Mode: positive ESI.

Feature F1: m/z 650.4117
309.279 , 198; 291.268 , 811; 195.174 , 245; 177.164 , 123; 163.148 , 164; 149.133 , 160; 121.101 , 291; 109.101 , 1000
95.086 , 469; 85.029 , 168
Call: Likely formula C32H56O12 ([M+NH4]+, ion C32H60NO12+). Estimated probability 0.98. Eluted at 354 s.
Peak assignments: m/z 85.029 C4H5O2+ | m/z 95.086 C7H11+ | m/z 109.101 C8H13+ | m/z 121.101 C9H13+ | m/z 149.133 C11H17+ | m/z 163.148 C12H19+ | m/z 177.164 C13H21+ | m/z 195.174 C13H23O+ | m/z 291.268 C20H35O+ | m/z 309.279 C20H37O2+

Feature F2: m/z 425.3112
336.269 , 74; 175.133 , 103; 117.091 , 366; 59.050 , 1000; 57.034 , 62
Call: C21H44O8, seen as [M+H]+; assigned to PPG (7), CC(O)COC(C)COC(C)COC(C)COC(C)COC(C)COC(C)CO. Class: Organooxygen compounds. Estimated probability 0.96. Eluted at 373 s.
Candidates for C21H44O8 [M+H]+, with the chance of each: PPG (7), CC(O)COC(C)COC(C)COC(C)COC(C)COC(C)COC(C)CO (0.96) | not listed (0.04)
Peak assignments: m/z 57.034 C3H5O+ | m/z 59.050 C3H7O+ | m/z 117.091 C6H13O2+ | m/z 175.133 C9H19O3+

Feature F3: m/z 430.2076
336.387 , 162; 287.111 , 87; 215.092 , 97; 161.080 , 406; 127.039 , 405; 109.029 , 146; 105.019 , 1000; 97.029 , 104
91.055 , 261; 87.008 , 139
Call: Likely formula C20H28O9 ([M+NH4]+, ion C20H32NO9+). Estimated probability 0.98. Eluted at 395 s.
Peak assignments: m/z 87.008 C3H3O3+ | m/z 91.055 C7H7+ | m/z 97.029 C5H5O2+ | m/z 105.019 C3H5O4+ | m/z 109.029 C6H5O2+ | m/z 127.039 C6H7O3+ | m/z 161.080 C7H13O4+ | m/z 215.092 C10H15O5+

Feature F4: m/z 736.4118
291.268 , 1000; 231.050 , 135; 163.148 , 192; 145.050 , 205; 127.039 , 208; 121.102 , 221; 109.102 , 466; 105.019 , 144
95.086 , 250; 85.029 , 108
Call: Likely formula C35H58O15 ([M+NH4]+, ion C35H62NO15+). Class: Prenol lipids. Estimated probability 0.96. Eluted at 365 s.
Peak assignments: m/z 85.029 C4H5O2+ | m/z 95.086 C7H11+ | m/z 105.019 C3H5O4+ | m/z 109.102 C8H13+ | m/z 121.102 C9H13+ | m/z 127.039 C6H7O3+ | m/z 145.050 C6H9O4+ | m/z 163.148 C12H19+ | m/z 231.050 C9H11O7+ | m/z 291.268 C20H35O+

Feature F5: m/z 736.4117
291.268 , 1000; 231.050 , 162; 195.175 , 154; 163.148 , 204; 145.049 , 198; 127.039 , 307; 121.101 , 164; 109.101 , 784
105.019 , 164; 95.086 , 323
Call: Likely formula C35H58O15 ([M+NH4]+, ion C35H62NO15+). Class: Prenol lipids. Estimated probability 0.98. Eluted at 364 s.
Peak assignments: m/z 95.086 C7H11+ | m/z 105.019 C3H5O4+ | m/z 109.101 C8H13+ | m/z 121.101 C9H13+ | m/z 127.039 C6H7O3+ | m/z 145.049 C6H9O4+ | m/z 163.148 C12H19+ | m/z 195.175 C13H23O+ | m/z 231.050 C9H11O7+ | m/z 291.268 C20H35O+

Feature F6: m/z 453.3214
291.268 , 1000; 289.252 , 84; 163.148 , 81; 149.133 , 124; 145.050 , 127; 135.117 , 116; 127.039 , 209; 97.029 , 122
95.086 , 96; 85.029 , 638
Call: Best ion formula, uncertain: C26H45O6+. Estimated probability 0.82. Eluted at 406 s.
Peak assignments: m/z 85.029 C4H5O2+ | m/z 95.086 C7H11+ | m/z 97.029 C5H5O2+ | m/z 127.039 C6H7O3+ | m/z 135.117 C10H15+ | m/z 145.050 C6H9O4+ | m/z 149.133 C11H17+ | m/z 163.148 C12H19+ | m/z 289.252 C20H33O+ | m/z 291.268 C20H35O+

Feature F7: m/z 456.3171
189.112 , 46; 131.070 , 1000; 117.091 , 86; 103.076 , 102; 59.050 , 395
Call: Likely formula C21H42O9 ([M+NH4]+, ion C21H46NO9+). Class: Organooxygen compounds. Estimated probability 0.99. Eluted at 375 s.
Candidates for C21H42O9 [M+NH4]+, with the chance of each: CC(O)COC(C)COC(C)COC(C)COC(C)COC(C)COC(C)C(=O)O (in silico) (0.15) | CC(O)COC(C)COC(C)COC(C)COC(C)COC(C)COCCC(=O)O (0.05) | not listed (0.80)
Peak assignments: m/z 59.050 C3H7O+ | m/z 103.076 C5H11O2+ | m/z 117.091 C6H13O2+ | m/z 131.070 C6H11O3+ | m/z 189.112 C9H17O4+

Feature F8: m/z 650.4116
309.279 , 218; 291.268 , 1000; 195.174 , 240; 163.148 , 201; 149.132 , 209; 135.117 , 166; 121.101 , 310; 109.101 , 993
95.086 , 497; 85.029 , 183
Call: Likely formula C32H56O12 ([M+NH4]+, ion C32H60NO12+). Class: Prenol lipids. Estimated probability 0.99. Eluted at 355 s.
Peak assignments: m/z 85.029 C4H5O2+ | m/z 95.086 C7H11+ | m/z 109.101 C8H13+ | m/z 121.101 C9H13+ | m/z 135.117 C10H15+ | m/z 149.132 C11H17+ | m/z 163.148 C12H19+ | m/z 195.174 C13H23O+ | m/z 291.268 C20H35O+ | m/z 309.279 C20H37O2+

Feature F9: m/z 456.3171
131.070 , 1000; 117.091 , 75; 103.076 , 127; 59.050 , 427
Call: Likely formula C21H42O9 ([M+NH4]+, ion C21H46NO9+). Estimated probability 0.99. Eluted at 376 s.
Candidates for C21H42O9 [M+NH4]+, with the chance of each: CC(O)COC(C)COC(C)COC(C)COC(C)COC(C)COC(C)C(=O)O (in silico) (0.15) | CC(O)COC(C)COC(C)COC(C)COC(C)COC(C)COCCC(=O)O (0.05) | not listed (0.80)
Peak assignments: m/z 59.050 C3H7O+ | m/z 103.076 C5H11O2+ | m/z 117.091 C6H13O2+ | m/z 131.070 C6H11O3+

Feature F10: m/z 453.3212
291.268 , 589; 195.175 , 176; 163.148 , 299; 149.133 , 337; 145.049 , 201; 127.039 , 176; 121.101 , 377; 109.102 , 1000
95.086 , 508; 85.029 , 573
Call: Best ion formula, uncertain: C26H45O6+. Estimated probability 0.82. Eluted at 351 s.
Peak assignments: m/z 85.029 C4H5O2+ | m/z 95.086 C7H11+ | m/z 109.102 C8H13+ | m/z 121.101 C9H13+ | m/z 127.039 C6H7O3+ | m/z 145.049 C6H9O4+ | m/z 149.133 C11H17+ | m/z 163.148 C12H19+ | m/z 195.175 C13H23O+ | m/z 291.268 C20H35O+

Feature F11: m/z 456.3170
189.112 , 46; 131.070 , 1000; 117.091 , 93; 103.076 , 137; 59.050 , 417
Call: Likely formula C21H42O9 ([M+NH4]+, ion C21H46NO9+). Class: Organooxygen compounds. Estimated probability 0.99. Eluted at 377 s.
Candidates for C21H42O9 [M+NH4]+, with the chance of each: CC(O)COC(C)COC(C)COC(C)COC(C)COC(C)COC(C)C(=O)O (in silico) (0.15) | CC(O)COC(C)COC(C)COC(C)COC(C)COC(C)COCCC(=O)O (0.05) | not listed (0.80)
Peak assignments: m/z 59.050 C3H7O+ | m/z 103.076 C5H11O2+ | m/z 117.091 C6H13O2+ | m/z 131.070 C6H11O3+ | m/z 189.112 C9H17O4+

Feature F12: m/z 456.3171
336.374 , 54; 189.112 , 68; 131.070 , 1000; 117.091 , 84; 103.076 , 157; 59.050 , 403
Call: Likely formula C21H42O9 ([M+NH4]+, ion C21H46NO9+). Class: Organooxygen compounds. Estimated probability 0.99. Eluted at 380 s.
Candidates for C21H42O9 [M+NH4]+, with the chance of each: CC(O)COC(C)COC(C)COC(C)COC(C)COC(C)COC(C)C(=O)O (in silico) (0.15) | CC(O)COC(C)COC(C)COC(C)COC(C)COC(C)COCCC(=O)O (0.05) | not listed (0.80)
Peak assignments: m/z 59.050 C3H7O+ | m/z 103.076 C5H11O2+ | m/z 117.091 C6H13O2+ | m/z 131.070 C6H11O3+ | m/z 189.112 C9H17O4+

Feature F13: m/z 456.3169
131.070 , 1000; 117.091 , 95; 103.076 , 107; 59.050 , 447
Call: Likely formula C21H42O9 ([M+NH4]+, ion C21H46NO9+). Class: Organooxygen compounds. Estimated probability 0.99. Eluted at 374 s.
Candidates for C21H42O9 [M+NH4]+, with the chance of each: CC(O)COC(C)COC(C)COC(C)COC(C)COC(C)COC(C)C(=O)O (in silico) (0.15) | CC(O)COC(C)COC(C)COC(C)COC(C)COC(C)COCCC(=O)O (0.05) | not listed (0.80)
Peak assignments: m/z 59.050 C3H7O+ | m/z 103.076 C5H11O2+ | m/z 117.091 C6H13O2+ | m/z 131.070 C6H11O3+

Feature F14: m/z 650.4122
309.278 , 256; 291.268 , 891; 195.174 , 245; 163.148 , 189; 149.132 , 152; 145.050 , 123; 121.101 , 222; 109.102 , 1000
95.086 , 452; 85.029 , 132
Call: Likely formula C32H56O12 ([M+NH4]+, ion C32H60NO12+). Estimated probability 0.98. Eluted at 351 s.
Peak assignments: m/z 85.029 C4H5O2+ | m/z 95.086 C7H11+ | m/z 109.102 C8H13+ | m/z 121.101 C9H13+ | m/z 145.050 C6H9O4+ | m/z 149.132 C11H17+ | m/z 163.148 C12H19+ | m/z 195.174 C13H23O+ | m/z 291.268 C20H35O+ | m/z 309.278 C20H37O2+

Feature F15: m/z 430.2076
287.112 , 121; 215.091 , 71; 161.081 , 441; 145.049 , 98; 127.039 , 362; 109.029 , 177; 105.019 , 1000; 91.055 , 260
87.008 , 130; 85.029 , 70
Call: Likely formula C20H28O9 ([M+NH4]+, ion C20H32NO9+). Estimated probability 0.99. Eluted at 394 s.
Peak assignments: m/z 85.029 C4H5O2+ | m/z 87.008 C3H3O3+ | m/z 91.055 C7H7+ | m/z 105.019 C3H5O4+ | m/z 109.029 C6H5O2+ | m/z 127.039 C6H7O3+ | m/z 145.049 C6H9O4+ | m/z 161.081 C7H13O4+ | m/z 215.091 C10H15O5+ | m/z 287.112 C13H19O7+

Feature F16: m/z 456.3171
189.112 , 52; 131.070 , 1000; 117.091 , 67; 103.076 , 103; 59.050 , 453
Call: Likely formula C21H42O9 ([M+NH4]+, ion C21H46NO9+). Class: Organooxygen compounds. Estimated probability 0.99. Eluted at 379 s.
Candidates for C21H42O9 [M+NH4]+, with the chance of each: CC(O)COC(C)COC(C)COC(C)COC(C)COC(C)COC(C)C(=O)O (in silico) (0.15) | CC(O)COC(C)COC(C)COC(C)COC(C)COC(C)COCCC(=O)O (0.05) | not listed (0.80)
Peak assignments: m/z 59.050 C3H7O+ | m/z 103.076 C5H11O2+ | m/z 117.091 C6H13O2+ | m/z 131.070 C6H11O3+ | m/z 189.112 C9H17O4+

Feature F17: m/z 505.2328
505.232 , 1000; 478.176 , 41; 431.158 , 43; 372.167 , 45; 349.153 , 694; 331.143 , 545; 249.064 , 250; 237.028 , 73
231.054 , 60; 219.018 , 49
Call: Not annotated. Eluted at 354 s.

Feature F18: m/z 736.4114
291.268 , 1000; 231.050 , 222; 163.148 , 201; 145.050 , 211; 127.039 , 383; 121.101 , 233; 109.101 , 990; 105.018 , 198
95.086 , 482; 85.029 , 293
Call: Likely formula C35H58O15 ([M+NH4]+, ion C35H62NO15+). Class: Prenol lipids. Estimated probability 0.98. Eluted at 363 s.
Peak assignments: m/z 85.029 C4H5O2+ | m/z 95.086 C7H11+ | m/z 105.018 C3H5O4+ | m/z 109.101 C8H13+ | m/z 121.101 C9H13+ | m/z 127.039 C6H7O3+ | m/z 145.050 C6H9O4+ | m/z 163.148 C12H19+ | m/z 231.050 C9H11O7+ | m/z 291.268 C20H35O+

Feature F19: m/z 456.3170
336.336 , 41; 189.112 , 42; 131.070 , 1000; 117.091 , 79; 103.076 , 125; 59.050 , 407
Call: Likely formula C21H42O9 ([M+NH4]+, ion C21H46NO9+). Class: Organooxygen compounds. Estimated probability 0.99. Eluted at 373 s.
Candidates for C21H42O9 [M+NH4]+, with the chance of each: CC(O)COC(C)COC(C)COC(C)COC(C)COC(C)COC(C)C(=O)O (in silico) (0.15) | CC(O)COC(C)COC(C)COC(C)COC(C)COC(C)COCCC(=O)O (0.05) | not listed (0.80)
Peak assignments: m/z 59.050 C3H7O+ | m/z 103.076 C5H11O2+ | m/z 117.091 C6H13O2+ | m/z 131.070 C6H11O3+ | m/z 189.112 C9H17O4+

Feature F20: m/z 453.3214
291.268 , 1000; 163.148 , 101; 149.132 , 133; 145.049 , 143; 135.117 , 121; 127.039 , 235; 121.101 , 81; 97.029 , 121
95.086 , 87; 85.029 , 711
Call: Best ion formula, uncertain: C26H45O6+. Estimated probability 0.82. Eluted at 405 s.
Peak assignments: m/z 85.029 C4H5O2+ | m/z 95.086 C7H11+ | m/z 97.029 C5H5O2+ | m/z 121.101 C9H13+ | m/z 127.039 C6H7O3+ | m/z 135.117 C10H15+ | m/z 145.049 C6H9O4+ | m/z 149.132 C11H17+ | m/z 163.148 C12H19+ | m/z 291.268 C20H35O+

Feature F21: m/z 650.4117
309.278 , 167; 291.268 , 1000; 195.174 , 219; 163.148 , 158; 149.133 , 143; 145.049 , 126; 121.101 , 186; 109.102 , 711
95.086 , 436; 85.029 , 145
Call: Likely formula C32H56O12 ([M+NH4]+, ion C32H60NO12+). Class: Prenol lipids. Estimated probability 0.98. Eluted at 353 s.
Peak assignments: m/z 85.029 C4H5O2+ | m/z 95.086 C7H11+ | m/z 109.102 C8H13+ | m/z 121.101 C9H13+ | m/z 145.049 C6H9O4+ | m/z 149.133 C11H17+ | m/z 163.148 C12H19+ | m/z 195.174 C13H23O+ | m/z 291.268 C20H35O+ | m/z 309.278 C20H37O2+

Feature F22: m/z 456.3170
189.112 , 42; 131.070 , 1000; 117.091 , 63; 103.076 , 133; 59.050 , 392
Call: Likely formula C21H42O9 ([M+NH4]+, ion C21H46NO9+). Class: Organooxygen compounds. Estimated probability 0.99. Eluted at 377 s.
Candidates for C21H42O9 [M+NH4]+, with the chance of each: CC(O)COC(C)COC(C)COC(C)COC(C)COC(C)COC(C)C(=O)O (in silico) (0.15) | CC(O)COC(C)COC(C)COC(C)COC(C)COC(C)COCCC(=O)O (0.05) | not listed (0.80)
Peak assignments: m/z 59.050 C3H7O+ | m/z 103.076 C5H11O2+ | m/z 117.091 C6H13O2+ | m/z 131.070 C6H11O3+ | m/z 189.112 C9H17O4+

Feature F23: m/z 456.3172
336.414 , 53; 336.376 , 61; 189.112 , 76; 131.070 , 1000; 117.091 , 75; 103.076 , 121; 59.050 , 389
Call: Likely formula C21H42O9 ([M+NH4]+, ion C21H46NO9+). Estimated probability 0.99. Eluted at 380 s.
Candidates for C21H42O9 [M+NH4]+, with the chance of each: CC(O)COC(C)COC(C)COC(C)COC(C)COC(C)COC(C)C(=O)O (in silico) (0.15) | CC(O)COC(C)COC(C)COC(C)COC(C)COC(C)COCCC(=O)O (0.05) | not listed (0.80)
Peak assignments: m/z 59.050 C3H7O+ | m/z 103.076 C5H11O2+ | m/z 117.091 C6H13O2+ | m/z 131.070 C6H11O3+ | m/z 189.112 C9H17O4+

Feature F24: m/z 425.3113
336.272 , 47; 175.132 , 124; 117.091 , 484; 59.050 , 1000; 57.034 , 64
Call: C21H44O8, seen as [M+H]+; assigned to PPG (7), CC(O)COC(C)COC(C)COC(C)COC(C)COC(C)COC(C)CO. Estimated probability 0.96. Eluted at 368 s.
Candidates for C21H44O8 [M+H]+, with the chance of each: PPG (7), CC(O)COC(C)COC(C)COC(C)COC(C)COC(C)COC(C)CO (0.96) | not listed (0.04)
Peak assignments: m/z 57.034 C3H5O+ | m/z 59.050 C3H7O+ | m/z 117.091 C6H13O2+ | m/z 175.132 C9H19O3+

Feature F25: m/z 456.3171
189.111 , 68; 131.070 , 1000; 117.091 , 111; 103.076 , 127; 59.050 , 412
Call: Likely formula C21H42O9 ([M+NH4]+, ion C21H46NO9+). Class: Organooxygen compounds. Estimated probability 0.99. Eluted at 378 s.
Candidates for C21H42O9 [M+NH4]+, with the chance of each: CC(O)COC(C)COC(C)COC(C)COC(C)COC(C)COC(C)C(=O)O (in silico) (0.15) | CC(O)COC(C)COC(C)COC(C)COC(C)COC(C)COCCC(=O)O (0.05) | not listed (0.80)
Peak assignments: m/z 59.050 C3H7O+ | m/z 103.076 C5H11O2+ | m/z 117.091 C6H13O2+ | m/z 131.070 C6H11O3+ | m/z 189.111 C9H17O4+

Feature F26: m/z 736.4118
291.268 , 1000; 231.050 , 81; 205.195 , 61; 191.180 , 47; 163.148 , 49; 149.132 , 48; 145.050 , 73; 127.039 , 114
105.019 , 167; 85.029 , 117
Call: Likely formula C35H58O15 ([M+NH4]+, ion C35H62NO15+). Class: Prenol lipids. Estimated probability 0.97. Eluted at 355 s.
Peak assignments: m/z 85.029 C4H5O2+ | m/z 105.019 C3H5O4+ | m/z 127.039 C6H7O3+ | m/z 145.050 C6H9O4+ | m/z 149.132 C11H17+ | m/z 163.148 C12H19+ | m/z 191.180 C14H23+ | m/z 205.195 C15H25+ | m/z 231.050 C9H11O7+ | m/z 291.268 C20H35O+

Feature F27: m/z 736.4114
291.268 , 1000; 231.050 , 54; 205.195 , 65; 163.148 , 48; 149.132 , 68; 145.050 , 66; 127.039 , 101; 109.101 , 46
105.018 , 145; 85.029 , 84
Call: Likely formula C35H58O15 ([M+NH4]+, ion C35H62NO15+). Estimated probability 0.98. Eluted at 356 s.
Peak assignments: m/z 85.029 C4H5O2+ | m/z 105.018 C3H5O4+ | m/z 109.101 C8H13+ | m/z 127.039 C6H7O3+ | m/z 145.050 C6H9O4+ | m/z 149.132 C11H17+ | m/z 163.148 C12H19+ | m/z 205.195 C15H25+ | m/z 231.050 C9H11O7+ | m/z 291.268 C20H35O+

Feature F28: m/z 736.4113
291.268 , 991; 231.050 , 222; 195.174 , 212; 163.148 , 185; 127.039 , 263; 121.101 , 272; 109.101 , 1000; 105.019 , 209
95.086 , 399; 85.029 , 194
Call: Likely formula C35H58O15 ([M+NH4]+, ion C35H62NO15+). Class: Prenol lipids. Estimated probability 0.99. Eluted at 363 s.
Peak assignments: m/z 85.029 C4H5O2+ | m/z 95.086 C7H11+ | m/z 105.019 C3H5O4+ | m/z 109.101 C8H13+ | m/z 121.101 C9H13+ | m/z 127.039 C6H7O3+ | m/z 163.148 C12H19+ | m/z 195.174 C13H23O+ | m/z 231.050 C9H11O7+ | m/z 291.268 C20H35O+

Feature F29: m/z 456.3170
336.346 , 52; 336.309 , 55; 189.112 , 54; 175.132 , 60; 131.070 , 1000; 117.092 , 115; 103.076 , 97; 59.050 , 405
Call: Likely formula C21H42O9 ([M+NH4]+, ion C21H46NO9+). Class: Organooxygen compounds. Estimated probability 0.99. Eluted at 372 s.
Candidates for C21H42O9 [M+NH4]+, with the chance of each: CC(O)COC(C)COC(C)COC(C)COC(C)COC(C)COC(C)C(=O)O (in silico) (0.15) | CC(O)COC(C)COC(C)COC(C)COC(C)COC(C)COCCC(=O)O (0.05) | not listed (0.80)
Peak assignments: m/z 59.050 C3H7O+ | m/z 103.076 C5H11O2+ | m/z 117.092 C6H13O2+ | m/z 131.070 C6H11O3+ | m/z 175.132 C9H19O3+ | m/z 189.112 C9H17O4+

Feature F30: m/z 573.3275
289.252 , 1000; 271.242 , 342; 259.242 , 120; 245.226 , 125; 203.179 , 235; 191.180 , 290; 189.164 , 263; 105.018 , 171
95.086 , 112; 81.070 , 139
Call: Likely formula C29H48O11 ([M+H]+, ion C29H49O11+). Class: Prenol lipids. Estimated probability 0.99. Eluted at 366 s.
Peak assignments: m/z 81.070 C6H9+ | m/z 95.086 C7H11+ | m/z 105.018 C3H5O4+ | m/z 189.164 C14H21+ | m/z 191.180 C14H23+ | m/z 203.179 C15H23+ | m/z 245.226 C18H29+ | m/z 259.242 C19H31+ | m/z 271.242 C20H31+ | m/z 289.252 C20H33O+

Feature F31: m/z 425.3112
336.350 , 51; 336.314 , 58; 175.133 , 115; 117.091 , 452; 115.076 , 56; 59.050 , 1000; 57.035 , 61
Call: Neutral formula C21H44O8 ([M+H]+); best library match PPG (7), SMILES CC(O)COC(C)COC(C)COC(C)COC(C)COC(C)COC(C)CO. Eluted at 373 s.
Peak assignments: m/z 57.035 C3H5O+ | m/z 59.050 C3H7O+ | m/z 115.076 C6H11O2+ | m/z 117.091 C6H13O2+ | m/z 175.133 C9H19O3+

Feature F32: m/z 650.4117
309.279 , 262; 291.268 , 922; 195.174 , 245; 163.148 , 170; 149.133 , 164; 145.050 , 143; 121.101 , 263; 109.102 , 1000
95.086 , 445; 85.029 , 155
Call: Likely formula C32H56O12 ([M+NH4]+, ion C32H60NO12+). Estimated probability 0.99. Eluted at 350 s.
Peak assignments: m/z 85.029 C4H5O2+ | m/z 95.086 C7H11+ | m/z 109.102 C8H13+ | m/z 121.101 C9H13+ | m/z 145.050 C6H9O4+ | m/z 149.133 C11H17+ | m/z 163.148 C12H19+ | m/z 195.174 C13H23O+ | m/z 291.268 C20H35O+ | m/z 309.279 C20H37O2+

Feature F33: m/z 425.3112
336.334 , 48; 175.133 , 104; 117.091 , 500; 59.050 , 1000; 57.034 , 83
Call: Level 2: PPG (7) | C21H44O8 | [M+H]+ | CC(O)COC(C)COC(C)COC(C)COC(C)COC(C)COC(C)CO. Class: Organic oxygen compounds / Organooxygen compounds. Eluted at 369 s.
Peak assignments: m/z 57.034 C3H5O+ | m/z 59.050 C3H7O+ | m/z 117.091 C6H13O2+ | m/z 175.133 C9H19O3+

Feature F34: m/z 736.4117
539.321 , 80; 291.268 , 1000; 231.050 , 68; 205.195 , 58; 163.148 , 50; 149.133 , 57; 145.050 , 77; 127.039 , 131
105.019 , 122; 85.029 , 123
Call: Likely formula C35H58O15 ([M+NH4]+, ion C35H62NO15+). Class: Prenol lipids. Estimated probability 0.98. Eluted at 357 s.
Peak assignments: m/z 85.029 C4H5O2+ | m/z 105.019 C3H5O4+ | m/z 127.039 C6H7O3+ | m/z 145.050 C6H9O4+ | m/z 149.133 C11H17+ | m/z 163.148 C12H19+ | m/z 205.195 C15H25+ | m/z 231.050 C9H11O7+ | m/z 291.268 C20H35O+ | m/z 539.321 C29H47O9+

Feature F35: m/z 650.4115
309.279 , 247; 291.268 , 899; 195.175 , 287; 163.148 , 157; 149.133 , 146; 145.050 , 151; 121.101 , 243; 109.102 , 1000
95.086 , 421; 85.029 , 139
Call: Likely formula C32H56O12 ([M+NH4]+, ion C32H60NO12+). Class: Prenol lipids. Estimated probability 0.99. Eluted at 352 s.
Peak assignments: m/z 85.029 C4H5O2+ | m/z 95.086 C7H11+ | m/z 109.102 C8H13+ | m/z 121.101 C9H13+ | m/z 145.050 C6H9O4+ | m/z 149.133 C11H17+ | m/z 163.148 C12H19+ | m/z 195.175 C13H23O+ | m/z 291.268 C20H35O+ | m/z 309.279 C20H37O2+

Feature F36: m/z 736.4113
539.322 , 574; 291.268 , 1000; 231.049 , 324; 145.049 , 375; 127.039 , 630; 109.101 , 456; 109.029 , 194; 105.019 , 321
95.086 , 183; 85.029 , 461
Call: Likely formula C35H58O15 ([M+NH4]+, ion C35H62NO15+). Class: Prenol lipids. Estimated probability 0.97. Eluted at 359 s.
Peak assignments: m/z 85.029 C4H5O2+ | m/z 95.086 C7H11+ | m/z 105.019 C3H5O4+ | m/z 109.029 C6H5O2+ | m/z 109.101 C8H13+ | m/z 127.039 C6H7O3+ | m/z 145.049 C6H9O4+ | m/z 231.049 C9H11O7+ | m/z 291.268 C20H35O+ | m/z 539.322 C29H47O9+

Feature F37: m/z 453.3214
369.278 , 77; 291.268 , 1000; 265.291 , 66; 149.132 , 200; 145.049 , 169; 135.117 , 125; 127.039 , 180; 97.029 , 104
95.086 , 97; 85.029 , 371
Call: Best ion formula, uncertain: C26H45O6+. Estimated probability 0.82. Eluted at 389 s.
Peak assignments: m/z 85.029 C4H5O2+ | m/z 95.086 C7H11+ | m/z 97.029 C5H5O2+ | m/z 127.039 C6H7O3+ | m/z 135.117 C10H15+ | m/z 145.049 C6H9O4+ | m/z 149.132 C11H17+ | m/z 265.291 C19H37+ | m/z 291.268 C20H35O+ | m/z 369.278 C25H37O2+ (loss of CH8O4)

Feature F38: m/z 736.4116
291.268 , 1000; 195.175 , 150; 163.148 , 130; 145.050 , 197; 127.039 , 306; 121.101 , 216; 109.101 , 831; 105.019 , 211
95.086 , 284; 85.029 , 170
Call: Likely formula C35H58O15 ([M+NH4]+, ion C35H62NO15+). Estimated probability 0.96. Eluted at 366 s.
Peak assignments: m/z 85.029 C4H5O2+ | m/z 95.086 C7H11+ | m/z 105.019 C3H5O4+ | m/z 109.101 C8H13+ | m/z 121.101 C9H13+ | m/z 127.039 C6H7O3+ | m/z 145.050 C6H9O4+ | m/z 163.148 C12H19+ | m/z 195.175 C13H23O+ | m/z 291.268 C20H35O+

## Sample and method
Organism: Aeonium
Instrument: Orbitrap Fusion
Sample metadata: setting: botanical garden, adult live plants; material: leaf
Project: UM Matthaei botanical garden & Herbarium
